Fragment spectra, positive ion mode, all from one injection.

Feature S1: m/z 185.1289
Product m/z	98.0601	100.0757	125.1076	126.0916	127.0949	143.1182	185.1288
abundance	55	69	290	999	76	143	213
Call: The ion is C9H17N2O2+. (p = 1.00). Elutes at 39 s.
Peaks:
98.0601 = C5H8NO+ (loss of C4H9NO)
100.0757 = C5H10NO+ (loss of C4H7NO)
125.1076 = C7H13N2+ (loss of C2H4O2)
126.0916 = C7H12NO+ (loss of C2H5NO)
143.1182 = C7H15N2O+ (loss of C2H2O)
185.1288 = C9H17N2O2+ precursor

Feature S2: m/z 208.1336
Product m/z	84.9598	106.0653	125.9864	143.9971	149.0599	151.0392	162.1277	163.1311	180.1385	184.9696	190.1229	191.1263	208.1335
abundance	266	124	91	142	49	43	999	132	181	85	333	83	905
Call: The ion is C12H18NO2+. Likely class: Pyridines and derivatives. (p = 1.00). Elutes at 147 s.
Peaks:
106.0653 = C7H8N+
149.0599 = C9H9O2+ (loss of C3H9N)
162.1277 = C11H16N+ (loss of CH2O2)
180.1385 = C11H18NO+ (loss of CO)
190.1229 = C12H16NO+ (loss of H2O)
208.1335 = C12H18NO2+ precursor

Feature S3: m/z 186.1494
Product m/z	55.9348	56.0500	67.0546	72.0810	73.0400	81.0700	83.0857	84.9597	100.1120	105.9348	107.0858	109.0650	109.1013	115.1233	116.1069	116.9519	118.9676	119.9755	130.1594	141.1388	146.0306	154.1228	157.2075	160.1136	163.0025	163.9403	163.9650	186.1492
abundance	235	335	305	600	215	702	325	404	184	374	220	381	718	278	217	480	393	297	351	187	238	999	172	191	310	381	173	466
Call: The ion is C10H20NO2+. (p = 0.95). Elutes at 185 s.
Peaks:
56.0500 = C3H6N+
67.0546 = C5H7+
72.0810 = C4H10N+
81.0700 = C6H9+
83.0857 = C6H11+
100.1120 = C6H14N+ (loss of C4H6O2)
107.0858 = C8H11+ (loss of C2H9NO2)
109.0650 = C7H9O+ (loss of C3H11NO)
109.1013 = C8H13+ (loss of C2H7NO2)
116.1069 = C6H14NO+ (loss of C4H6O)
130.1594 = C8H20N+ (loss of C2O2)
154.1228 = C9H16NO+ (loss of CH4O)
186.1492 = C10H20NO2+ precursor

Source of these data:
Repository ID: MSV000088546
